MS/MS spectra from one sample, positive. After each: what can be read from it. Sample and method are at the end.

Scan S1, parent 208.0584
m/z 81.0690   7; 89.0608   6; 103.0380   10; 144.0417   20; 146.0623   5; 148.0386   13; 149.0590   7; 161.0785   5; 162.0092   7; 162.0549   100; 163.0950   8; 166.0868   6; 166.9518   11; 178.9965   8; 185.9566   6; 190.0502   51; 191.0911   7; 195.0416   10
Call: The ion is C10H10NO4+. Observed at 1.2 min.
Peak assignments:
- 103.0380 C4H7O3+
- 148.0386 C8H6NO2+ (C2H4O2 lost)
- 149.0590 C9H9O2+ (CHNO2 lost)
- 162.0549 C9H8NO2+ (CH2O2 lost)
- 190.0502 C10H8NO3+ (H2O lost)

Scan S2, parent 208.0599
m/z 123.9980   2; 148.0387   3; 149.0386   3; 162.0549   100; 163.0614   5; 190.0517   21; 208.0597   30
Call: C10H10NO4+; most likely C10H9NO4 as [M+H]+. No structure assigned. Observed at 2.1 min.
Ranked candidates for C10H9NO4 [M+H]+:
- 2-(6-hydroxy-2-oxo-1,3-dihydroindol-3-yl)acetic acid, O=C(O)CC1C(=O)Nc2cc(O)ccc21 0.08
- 2-(7-hydroxy-2-oxo-1,3-dihydroindol-3-yl)acetic acid, O=C(O)CC1C(=O)Nc2c(O)cccc21 0.07
- 2-(5-hydroxy-2-oxo-1,3-dihydroindol-3-yl)acetic acid, O=C(O)CC1C(=O)Nc2ccc(O)cc21 (in silico) 0.05
- something else 0.80
Peak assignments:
- 162.0549 C9H8NO2+ (CH2O2 lost)
- 208.0597 C10H10NO4+ precursor

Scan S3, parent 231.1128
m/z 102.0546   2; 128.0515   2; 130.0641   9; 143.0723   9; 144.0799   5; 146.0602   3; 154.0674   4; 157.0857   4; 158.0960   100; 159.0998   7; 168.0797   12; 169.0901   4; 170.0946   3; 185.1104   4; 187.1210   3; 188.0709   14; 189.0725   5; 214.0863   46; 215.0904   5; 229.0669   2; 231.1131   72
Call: Level 2: Tetrahydroharman-3-carboxylic acid | C13H14N2O2 | [M+H]+ | CC1NC(C(=O)O)Cc2c1[nH]c1ccccc21. Compound class: Alkaloids and derivatives / Harmala alkaloids. Observed at 2.3 min.
Peak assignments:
- 102.0546 C4H8NO2+
- 130.0641 C9H8N+ indolylmethyl (quinolinium)
- 144.0799 C10H10N+ (C3H5NO2 lost)
- 146.0602 C9H8NO+ (C4H7NO lost)
- 158.0960 C11H12N+ (C2H3NO2 lost)
- 168.0797 C12H10N+ (CH5NO2 lost)
- 170.0946 C12H12N+ (CH3NO2 lost)
- 188.0709 C11H10NO2+ (C2H5N lost)
- 214.0863 C13H12NO2+ (NH3 lost)
- 231.1131 C13H15N2O2+ precursor

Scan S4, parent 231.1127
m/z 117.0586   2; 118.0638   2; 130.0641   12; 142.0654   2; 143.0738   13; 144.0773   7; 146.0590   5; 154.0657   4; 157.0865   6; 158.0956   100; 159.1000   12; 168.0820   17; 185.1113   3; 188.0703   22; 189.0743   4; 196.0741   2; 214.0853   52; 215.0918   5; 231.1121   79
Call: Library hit: Tetrahydroharman-3-carboxylic acid; C13H14N2O2; [M+H]+; CC1NC(C(=O)O)Cc2c1[nH]c1ccccc21. (Alkaloids and derivatives > Harmala alkaloids). Observed at 2.3 min.
Peak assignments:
- 130.0641 C9H8N+ indolylmethyl (quinolinium)
- 146.0590 C9H8NO+ (C4H7NO lost)
- 158.0956 C11H12N+ (C2H3NO2 lost)
- 188.0703 C11H10NO2+ (C2H5N lost)
- 196.0741 C13H10NO+ (H2O + NH3 lost)
- 214.0853 C13H12NO2+ (NH3 lost)
- 231.1121 C13H15N2O2+ precursor

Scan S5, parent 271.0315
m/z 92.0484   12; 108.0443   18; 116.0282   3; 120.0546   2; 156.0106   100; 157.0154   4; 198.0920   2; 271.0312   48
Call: C9H10N4O2S2, seen as [M+H]+; assigned to sulfamethizole, Cc1nnc(NS(=O)(=O)c2ccc(N)cc2)s1. Likely class: Benzene and substituted derivatives. Observed at 2.5 min.
Ranked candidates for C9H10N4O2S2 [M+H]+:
- sulfamethizole, Cc1nnc(NS(=O)(=O)c2ccc(N)cc2)s1 0.94
- something else 0.06
Peak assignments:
- 92.0484 C6H6N+ (piece *c1ccc(N)cc1)
- 108.0443 C6H6NO+
- 156.0106 C6H6NO2S+ (piece *S(=O)(=O)c1ccc(N)cc1)
- 271.0312 C9H11N4O2S2+ precursor

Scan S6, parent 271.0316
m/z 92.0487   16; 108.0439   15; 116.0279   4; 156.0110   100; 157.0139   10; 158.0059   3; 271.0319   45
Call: Level 2: sulfamethizole | C9H10N4O2S2 | [M+H]+ | Cc1nnc(NS(=O)(=O)c2ccc(N)cc2)s1. Compound class: Benzenoids > Benzene and substituted derivatives. Observed at 2.5 min.
Peak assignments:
- 92.0487 C6H6N+ (piece *c1ccc(N)cc1)
- 108.0439 C6H6NO+
- 116.0279 C3H6N3S+
- 156.0110 C6H6NO2S+ (piece *S(=O)(=O)c1ccc(N)cc1)
- 271.0319 C9H11N4O2S2+ precursor

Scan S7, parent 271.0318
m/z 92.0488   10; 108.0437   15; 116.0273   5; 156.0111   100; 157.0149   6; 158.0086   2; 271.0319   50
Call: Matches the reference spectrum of sulfamethizole. Formula C9H10N4O2S2, ion [M+H]+, structure c1cc(S(=O)(=O)Nc2nnc(C)s2)ccc1N. Class: Benzenoids / Benzene and substituted derivatives. Observed at 2.6 min.
Peak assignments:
- 92.0488 C6H6N+ (piece *c1ccc(N)cc1)
- 108.0437 C6H6NO+
- 116.0273 C3H6N3S+
- 156.0111 C6H6NO2S+ (piece *S(=O)(=O)c1ccc(N)cc1)
- 158.0086 C6H8NS2+
- 271.0319 C9H11N4O2S2+ precursor

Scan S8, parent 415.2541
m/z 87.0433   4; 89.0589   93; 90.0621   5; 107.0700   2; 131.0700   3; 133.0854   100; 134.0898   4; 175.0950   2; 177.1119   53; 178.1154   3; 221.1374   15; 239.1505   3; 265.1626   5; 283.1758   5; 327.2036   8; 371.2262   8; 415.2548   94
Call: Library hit: Nonaethylene glycol; C18H38O10; [M+H]+; OCCOCCOCCOCCOCCOCCOCCOCCOCCO. Isomers are not excluded. Belongs to Organic oxygen compounds / Organooxygen compounds. Observed at 2.6 min.
Peak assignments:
- 87.0433 C4H7O2+
- 89.0589 C4H9O2+ (piece *CCOCCO)
- 107.0700 C4H11O3+ (piece *OCCOCCO)
- 131.0700 C6H11O3+
- 175.0950 C8H15O4+
- 221.1374 C10H21O5+ (piece *CCOCCOCCOCCOCCO)
- 265.1626 C12H25O6+ (piece *CCOCCOCCOCCOCCOCCO)
- 371.2262 C16H35O9+ (C2H4O lost)
- 415.2548 C18H39O10+ precursor

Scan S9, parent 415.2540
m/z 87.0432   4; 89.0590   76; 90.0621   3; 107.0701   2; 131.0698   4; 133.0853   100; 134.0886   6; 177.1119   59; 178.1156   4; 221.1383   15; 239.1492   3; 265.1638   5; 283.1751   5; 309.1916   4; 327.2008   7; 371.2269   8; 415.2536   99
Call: [M+H]+, C18H38O10, OCCOCCOCCOCCOCCOCCOCCOCCOCCO, Nonaethylene glycol [level 2]. Compound class: Organic oxygen compounds > Organooxygen compounds. Observed at 2.6 min.
Peak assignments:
- 87.0432 C4H7O2+
- 89.0590 C4H9O2+ (piece *CCOCCO)
- 107.0701 C4H11O3+ (piece *OCCOCCO)
- 131.0698 C6H11O3+
- 221.1383 C10H21O5+ (piece *CCOCCOCCOCCOCCO)
- 239.1492 C10H23O6+ (piece *OCCOCCOCCOCCOCCO)
- 265.1638 C12H25O6+ (piece *CCOCCOCCOCCOCCOCCO)
- 283.1751 C12H27O7+ (piece *OCCOCCOCCOCCOCCOCCO)
- 327.2008 C14H31O8+ (piece *OCCOCCOCCOCCOCCOCCOCCO)
- 371.2269 C16H35O9+ (C2H4O lost)
- 415.2536 C18H39O10+ precursor

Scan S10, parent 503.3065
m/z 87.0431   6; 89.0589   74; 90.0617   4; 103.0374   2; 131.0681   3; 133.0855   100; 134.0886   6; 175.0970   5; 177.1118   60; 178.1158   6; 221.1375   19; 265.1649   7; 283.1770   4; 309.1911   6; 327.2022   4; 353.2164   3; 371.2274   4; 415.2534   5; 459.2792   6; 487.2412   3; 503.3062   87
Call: Putatively undecaethylene glycol (C22H46O12, [M+H]+): C(COCCOCCOCCOCCO)OCCOCCOCCOCCOCCOCCO. (Organooxygen compounds). Observed at 2.8 min.
Peak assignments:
- 87.0431 C4H7O2+
- 89.0589 C4H9O2+ (piece *CCOCCO)
- 221.1375 C10H21O5+ (piece *CCOCCOCCOCCOCCO)
- 265.1649 C12H25O6+ (piece *CCOCCOCCOCCOCCOCCO)
- 503.3062 C22H47O12+ precursor

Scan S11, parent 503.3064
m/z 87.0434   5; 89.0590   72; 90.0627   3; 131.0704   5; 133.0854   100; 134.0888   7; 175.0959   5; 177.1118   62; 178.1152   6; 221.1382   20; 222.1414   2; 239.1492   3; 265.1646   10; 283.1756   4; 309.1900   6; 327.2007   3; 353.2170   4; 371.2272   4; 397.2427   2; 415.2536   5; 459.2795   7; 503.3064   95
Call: C22H46O12, seen as [M+H]+. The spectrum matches undecaethylene glycol, C(COCCOCCOCCO)OCCOCCOCCOCCOCCOCCOCCO (MSI level 2). Class: Organic oxygen compounds > Organooxygen compounds. Observed at 2.8 min.
Peak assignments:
- 87.0434 C4H7O2+
- 89.0590 C4H9O2+ (piece *CCOCCO)
- 131.0704 C6H11O3+
- 175.0959 C8H15O4+
- 221.1382 C10H21O5+ (piece *CCOCCOCCOCCOCCO)
- 239.1492 C10H23O6+ (piece *OCCOCCOCCOCCOCCO)
- 265.1646 C12H25O6+ (piece *CCOCCOCCOCCOCCOCCO)
- 283.1756 C12H27O7+ (piece *OCCOCCOCCOCCOCCOCCO)
- 327.2007 C14H31O8+ (piece *OCCOCCOCCOCCOCCOCCOCCO)
- 503.3064 C22H47O12+ precursor

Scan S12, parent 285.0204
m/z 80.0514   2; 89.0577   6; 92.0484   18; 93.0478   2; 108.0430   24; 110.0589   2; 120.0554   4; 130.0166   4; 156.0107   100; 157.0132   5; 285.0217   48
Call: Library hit: Sulfachloropyridazine; C10H9ClN4O2S; [M+H]+; Nc1ccc(S(=O)(=O)Nc2ccc(Cl)nn2)cc1. Could also be Sulfaclozine (Nc1ccc(S(=O)(=O)Nc2cncc(Cl)n2)cc1). Belongs to Benzene and substituted derivatives. Observed at 2.8 min.
Peak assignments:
- 92.0484 C6H6N+
- 110.0589 C6H8NO+
- 130.0166 C4H5ClN3+
- 156.0107 C6H6NO2S+
- 285.0217 C10H10ClN4O2S+ precursor

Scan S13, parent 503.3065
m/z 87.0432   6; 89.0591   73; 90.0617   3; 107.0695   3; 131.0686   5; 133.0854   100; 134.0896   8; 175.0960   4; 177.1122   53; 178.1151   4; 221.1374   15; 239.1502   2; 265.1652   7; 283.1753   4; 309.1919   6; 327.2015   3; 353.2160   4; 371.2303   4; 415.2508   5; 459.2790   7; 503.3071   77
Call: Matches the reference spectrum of undecaethylene glycol. Formula C22H46O12, ion [M+H]+, structure O(CCOCCOCCOCCOCCO)CCOCCOCCOCCOCCOCCO. Class: Organic oxygen compounds / Organooxygen compounds. Observed at 2.9 min.
Peak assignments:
- 87.0432 C4H7O2+
- 89.0591 C4H9O2+ (piece *CCOCCO)
- 107.0695 C4H11O3+ (piece *OCCOCCO)
- 175.0960 C8H15O4+
- 221.1374 C10H21O5+ (piece *CCOCCOCCOCCOCCO)
- 283.1753 C12H27O7+ (piece *OCCOCCOCCOCCOCCOCCO)
- 327.2015 C14H31O8+ (piece *OCCOCCOCCOCCOCCOCCOCCO)
- 503.3071 C22H47O12+ precursor

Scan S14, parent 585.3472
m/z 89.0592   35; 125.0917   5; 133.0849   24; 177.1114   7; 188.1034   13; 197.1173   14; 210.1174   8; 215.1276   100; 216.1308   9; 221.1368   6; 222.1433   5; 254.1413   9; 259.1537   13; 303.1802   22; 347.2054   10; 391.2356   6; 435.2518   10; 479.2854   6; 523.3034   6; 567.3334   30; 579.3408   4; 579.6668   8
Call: C27H53O13+; most likely C27H52O13 as [M+H]+. No structure assigned. Observed at 3.9 min.
Ranked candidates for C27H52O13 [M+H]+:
- O=C(O)CCCCCCCC(=O)OCCOCCOCCOCCOCCOCCOCCOCCOCCO (in silico) 0.17
- O=C(CCCCCCCC(=O)OCCOCCOCCOCCOCCO)OCCOCCOCCOCCO (in silico) 0.04
- something else 0.79
Peak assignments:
- 89.0592 C4H9O2+
- 197.1173 C11H17O3+
- 215.1276 C11H19O4+
- 221.1368 C10H21O5+
- 259.1537 C13H23O5+
- 303.1802 C15H27O6+
- 347.2054 C17H31O7+
- 479.2854 C23H43O10+
- 567.3334 C27H51O12+ (H2O lost)

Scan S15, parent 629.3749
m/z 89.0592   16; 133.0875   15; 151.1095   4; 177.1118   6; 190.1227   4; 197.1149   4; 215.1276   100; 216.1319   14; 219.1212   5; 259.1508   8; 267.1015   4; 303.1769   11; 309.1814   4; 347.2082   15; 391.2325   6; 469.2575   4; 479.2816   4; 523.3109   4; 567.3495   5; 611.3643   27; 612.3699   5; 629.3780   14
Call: C29H57O14+; most likely C29H56O14 as [M+H]+. No structure assigned. Observed at 3.9 min.
Ranked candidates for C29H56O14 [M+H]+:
- O=C(O)CCCCCCCC(=O)OCCOCCOCCOCCOCCOCCOCCOCCOCCOCCO (in silico) 0.20
- something else 0.80
Peak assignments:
- 89.0592 C4H9O2+
- 215.1276 C11H19O4+
- 219.1212 C10H19O5+
- 267.1015 C17H15O3+
- 303.1769 C15H27O6+
- 391.2325 C19H35O8+
- 611.3643 C29H55O13+ (H2O lost)
- 629.3780 C29H57O14+ precursor

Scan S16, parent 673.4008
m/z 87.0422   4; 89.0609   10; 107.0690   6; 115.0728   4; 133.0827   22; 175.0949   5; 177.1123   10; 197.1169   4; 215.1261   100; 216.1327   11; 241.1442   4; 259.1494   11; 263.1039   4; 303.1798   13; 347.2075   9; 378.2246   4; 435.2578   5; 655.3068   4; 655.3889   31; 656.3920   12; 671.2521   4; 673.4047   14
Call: C31H61O15+; most likely C31H60O15 as [M+H]+. No structure assigned. Observed at 4.0 min.
Ranked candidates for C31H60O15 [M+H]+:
- O=C(O)CCCCCCCC(=O)OCCOCCOCCOCCOCCOCCOCCOCCOCCOCCOCCO (in silico) 0.22
- something else 0.78
Peak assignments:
- 107.0690 C4H11O3+
- 175.0949 C8H15O4+
- 215.1261 C11H19O4+
- 303.1798 C15H27O6+
- 435.2578 C21H39O9+
- 655.3889 C31H59O14+ (H2O lost)
- 673.4047 C31H61O15+ precursor

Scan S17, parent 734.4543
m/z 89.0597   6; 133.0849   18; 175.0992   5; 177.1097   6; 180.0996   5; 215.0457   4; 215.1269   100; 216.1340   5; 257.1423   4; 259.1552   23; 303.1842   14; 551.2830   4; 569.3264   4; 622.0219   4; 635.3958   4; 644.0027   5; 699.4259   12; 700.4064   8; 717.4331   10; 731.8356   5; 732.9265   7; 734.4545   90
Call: The ion is C33H68NO16+. Observed at 4.0 min.
Peak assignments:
- 89.0597 C4H9O2+
- 215.1269 C11H19O4+
- 259.1552 C16H21NO2+•
- 635.3958 C32H59O12+ (CH9NO4 lost)
- 700.4064 C32H62NO15+ (CH6O lost)
- 734.4545 C33H68NO16+ precursor

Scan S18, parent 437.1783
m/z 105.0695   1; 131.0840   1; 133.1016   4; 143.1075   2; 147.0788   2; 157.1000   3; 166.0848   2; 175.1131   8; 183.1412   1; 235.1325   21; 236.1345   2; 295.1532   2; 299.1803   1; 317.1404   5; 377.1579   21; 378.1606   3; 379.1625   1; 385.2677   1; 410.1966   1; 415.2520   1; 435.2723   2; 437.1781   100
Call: C20H30NaO9+; most likely C20H30O9 as [M+Na]+. No structure assigned. Likely class: Carboxylic acids and derivatives. Observed at 4.3 min.
Ranked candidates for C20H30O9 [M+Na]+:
- C=C(CCOC(C)=O)CC1CC(OC(C)=O)C(OC(C)=O)C(CCOC(C)=O)O1 0.11
- CC(=O)OC(C)CC(CC(CC1CC2CC(CC(=O)O2)O1)OC(C)=O)OC(C)=O (in silico) 0.09
- CC(=O)OC(C)CC(CC(CC1CC(OC(C)=O)C=CO1)OC(C)=O)OC(C)=O (in silico) 0.05
- C=CC(CC(COC(C)=O)OC(C)=O)OC(C=C)CC(COC(C)=O)OC(C)=O 0.04
- something else 0.71
Peak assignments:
- 105.0695 C8H9+
- 131.0840 C10H11+
- 147.0788 C10H11O+
- 157.1000 C12H13+
- 235.1325 C14H19O3+
- 295.1532 C16H23O5+
- 377.1579 C20H25O7+ (H5NaO2 lost)
- 437.1781 C20H30NaO9+ precursor

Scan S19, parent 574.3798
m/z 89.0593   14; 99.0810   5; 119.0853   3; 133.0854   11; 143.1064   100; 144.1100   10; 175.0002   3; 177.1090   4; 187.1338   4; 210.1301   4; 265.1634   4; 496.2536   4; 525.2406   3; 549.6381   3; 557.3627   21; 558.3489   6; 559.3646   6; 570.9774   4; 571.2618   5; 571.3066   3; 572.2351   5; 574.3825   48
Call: The ion is C26H56NO12+. Observed at 4.3 min.
Peak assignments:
- 89.0593 C4H9O2+
- 99.0810 C6H11O+
- 143.1064 C8H15O2+
- 265.1634 C12H25O6+
- 558.3489 C25H52NO12+ (CH4 lost)
- 574.3825 C26H56NO12+ precursor

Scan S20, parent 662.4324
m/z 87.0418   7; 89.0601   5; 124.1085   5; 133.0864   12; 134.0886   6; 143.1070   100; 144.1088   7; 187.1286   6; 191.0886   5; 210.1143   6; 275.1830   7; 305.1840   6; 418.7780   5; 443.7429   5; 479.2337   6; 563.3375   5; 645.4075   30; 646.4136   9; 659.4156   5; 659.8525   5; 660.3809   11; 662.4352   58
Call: Formula C34H61N3O8 ([M+Na]+), rings plus double bonds: 6. No structure assigned. Observed at 4.4 min.
Peak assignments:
- 124.1085 C6H15NNa+
- 143.1070 C8H15O2+
- 275.1830 C14H27O5+
- 479.2337 C22H36N2NaO8+
- 645.4075 C34H58N2NaO8+ (NH3 lost)
- 662.4352 C34H61N3NaO8+ precursor

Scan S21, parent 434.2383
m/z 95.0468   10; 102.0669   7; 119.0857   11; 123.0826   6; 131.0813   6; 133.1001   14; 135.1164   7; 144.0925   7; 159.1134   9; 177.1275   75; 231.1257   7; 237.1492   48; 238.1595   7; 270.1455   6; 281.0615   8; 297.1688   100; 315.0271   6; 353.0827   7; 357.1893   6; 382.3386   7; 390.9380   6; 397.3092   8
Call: The ion is C20H36NO9+. Likely class: Carboxylic acids and derivatives. Observed at 4.6 min.
Peak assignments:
- 119.0857 C9H11+
- 135.1164 C10H15+
- 177.1275 C12H17O+
- 237.1492 C17H19N+•
- 238.1595 C17H20N+
- 297.1688 C16H25O5+
- 357.1893 C18H29O7+ (C2H7NO2 lost)

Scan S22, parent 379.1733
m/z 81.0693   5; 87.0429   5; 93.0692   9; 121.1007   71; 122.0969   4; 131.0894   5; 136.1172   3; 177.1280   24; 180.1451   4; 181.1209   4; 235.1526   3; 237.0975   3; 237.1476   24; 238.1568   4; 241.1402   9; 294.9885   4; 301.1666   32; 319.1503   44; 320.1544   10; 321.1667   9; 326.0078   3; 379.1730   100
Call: C18H28NaO7+; most likely C18H28O7 as [M+Na]+. No structure assigned. Likely class: Carboxylic acids and derivatives. Observed at 4.6 min.
Peak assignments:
- 81.0693 C6H9+
- 87.0429 C4H7O2+
- 93.0692 C7H9+
- 121.1007 C9H13+
- 181.1209 C11H17O2+
- 235.1526 C11H23O5+
- 237.1476 C14H21O3+
- 241.1402 C11H22NaO4+
- 319.1503 C16H24NaO5+ (C2H4O2 lost)
- 379.1730 C18H28NaO7+ precursor

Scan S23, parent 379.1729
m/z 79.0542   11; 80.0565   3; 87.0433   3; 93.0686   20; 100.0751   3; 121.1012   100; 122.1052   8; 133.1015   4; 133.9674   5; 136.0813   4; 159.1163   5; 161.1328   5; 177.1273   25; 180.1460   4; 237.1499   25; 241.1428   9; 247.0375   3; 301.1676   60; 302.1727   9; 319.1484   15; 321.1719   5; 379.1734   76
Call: C18H28NaO7+; most likely C18H28O7 as [M+Na]+. No structure assigned. Likely class: Carboxylic acids and derivatives. Observed at 4.6 min.
Peak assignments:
- 79.0542 C6H7+
- 93.0686 C7H9+
- 121.1012 C9H13+
- 159.1163 C12H15+
- 177.1273 C12H17O+
- 241.1428 C13H21O4+
- 319.1484 C16H24NaO5+ (C2H4O2 lost)
- 379.1734 C18H28NaO7+ precursor

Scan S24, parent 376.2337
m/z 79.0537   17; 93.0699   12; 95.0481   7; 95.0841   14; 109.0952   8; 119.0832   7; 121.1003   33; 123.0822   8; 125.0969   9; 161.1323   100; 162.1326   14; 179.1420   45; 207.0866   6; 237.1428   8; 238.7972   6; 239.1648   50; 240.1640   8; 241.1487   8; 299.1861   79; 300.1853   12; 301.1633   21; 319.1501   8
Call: The ion is C18H34NO7+. Observed at 4.7 min.
Peak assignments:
- 79.0537 C6H7+
- 93.0699 C7H9+
- 95.0481 C6H7O+
- 95.0841 C7H11+
- 121.1003 C9H13+
- 161.1323 C12H17+
- 179.1420 C12H19O+
- 207.0866 C8H15O6+
- 239.1648 C17H21N+•
- 301.1633 C15H25O6+ (C3H9NO lost)

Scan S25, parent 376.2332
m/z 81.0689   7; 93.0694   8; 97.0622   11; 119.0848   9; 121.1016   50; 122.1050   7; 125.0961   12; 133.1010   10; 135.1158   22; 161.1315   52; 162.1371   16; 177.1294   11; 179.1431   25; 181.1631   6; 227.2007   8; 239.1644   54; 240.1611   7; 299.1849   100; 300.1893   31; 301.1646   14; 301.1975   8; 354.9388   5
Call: C18H34NO7+; most likely C18H30O7 as [M+NH4]+. No structure assigned. Observed at 4.7 min.
Peak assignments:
- 81.0689 C6H9+
- 93.0694 C7H9+
- 119.0848 C9H11+
- 121.1016 C9H13+
- 125.0961 C8H13O+
- 135.1158 C10H15+
- 161.1315 C12H17+
- 179.1431 C12H19O+
- 227.2007 C14H27O2+
- 239.1644 C14H23O3+
- 299.1849 C16H27O5+ (C2H7NO2 lost)
- 301.1646 C15H25O6+ (C3H9NO lost)

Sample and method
Sample origin: Homo sapiens
Instrument: maXis
Study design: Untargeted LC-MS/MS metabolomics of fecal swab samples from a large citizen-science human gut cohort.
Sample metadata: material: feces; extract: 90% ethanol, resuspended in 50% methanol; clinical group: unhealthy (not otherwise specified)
Dataset: AmericanGut3K dataset
MassIVE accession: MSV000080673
